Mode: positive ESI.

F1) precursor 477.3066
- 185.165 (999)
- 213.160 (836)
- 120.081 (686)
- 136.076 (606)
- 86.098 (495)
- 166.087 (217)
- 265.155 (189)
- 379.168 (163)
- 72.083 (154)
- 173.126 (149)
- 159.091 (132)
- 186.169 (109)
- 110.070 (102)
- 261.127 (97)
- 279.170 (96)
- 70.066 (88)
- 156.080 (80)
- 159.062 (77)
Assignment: C25H41N4O5+; most likely C25H40N4O5 as [M+H]+. No structure assigned. Likely class: Polypeptides. Confidence 0.91. Retention time: 4.2 min.
Structure candidates for C25H40N4O5 [M+H]+, most likely first: 0.10 CC(C)CC(N)C(=O)NC(C(=O)NC(C(=O)NC(Cc1ccccc1)C(=O)O)C(C)C)C(C)C (in silico); 0.04 CCC(C)C(N)C(=O)NC(C(=O)NC(C(=O)NC(Cc1ccccc1)C(=O)O)C(C)C)C(C)C (in silico); 0.03 CC(C)CC(NC(=O)C(N)C(C)C)C(=O)NC(C(=O)NC(Cc1ccccc1)C(=O)O)C(C)C (in silico); 0.83 other
Fragment ions: 110.070 = C5H8N3+; 136.076 = C8H10NO+; 156.080 = C11H10N+; 159.091 = C10H11N2+; 185.165 = C10H21N2O+; 213.160 = C11H21N2O2+; 261.127 = C19H17O+; 265.155 = C14H21N2O3+; 279.170 = C15H23N2O3+

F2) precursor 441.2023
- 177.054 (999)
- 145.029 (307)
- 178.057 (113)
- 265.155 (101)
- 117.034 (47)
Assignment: [M+H]+ of C24H28N2O6. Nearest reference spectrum Diferuloyl putrescine, c1(C=CC(=O)NCCCCNC(=O)C=Cc2ccc(O)c(OC)c2)ccc(O)c(OC)c1; the fit is partial, so an isomer is as likely. (Phenols). Retention time: 4.4 min.
Fragment ions: 117.034 = C8H5O+; 145.029 = C9H5O2+; 177.054 = C10H9O3+; 265.155 = C14H21N2O3+

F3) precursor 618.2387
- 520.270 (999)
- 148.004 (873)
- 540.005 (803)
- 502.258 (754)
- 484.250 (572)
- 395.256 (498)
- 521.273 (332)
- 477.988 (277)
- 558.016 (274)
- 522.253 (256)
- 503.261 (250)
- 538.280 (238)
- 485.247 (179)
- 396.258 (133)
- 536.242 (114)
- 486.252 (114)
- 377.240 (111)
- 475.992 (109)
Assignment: C26H45NNaO10S2+; most likely C26H45NO10S2 as [M+Na]+. No structure assigned. Likely class: Steroids and steroid derivatives. Confidence 0.97. Retention time: 4.6 min.
Structure candidates for C26H45NO10S2 [M+Na]+, most likely first: 0.07 3-Sulfocholyltaurine, CC(CCC(=O)NCCS(=O)(=O)O)C1CCC2C3C(O)CC4CC(OS(=O)(=O)O)CCC4(C)C3CC(O)C12C; 0.03 CC(CCC(=O)NCCS(=O)(=O)O)C1CCC2C3C(OS(=O)(=O)O)CC4CC(O)CCC4(C)C3CC(O)C12C; 0.90 other
Fragment ions: 484.250 = C22H39NNaO9+; 520.270 = C26H43NNaO6S+ (H2O4S lost); 538.280 = C26H45NNaO7S+ (SO3 lost)

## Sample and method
Source: Mus musculus
Acquired on: maXis
Preparation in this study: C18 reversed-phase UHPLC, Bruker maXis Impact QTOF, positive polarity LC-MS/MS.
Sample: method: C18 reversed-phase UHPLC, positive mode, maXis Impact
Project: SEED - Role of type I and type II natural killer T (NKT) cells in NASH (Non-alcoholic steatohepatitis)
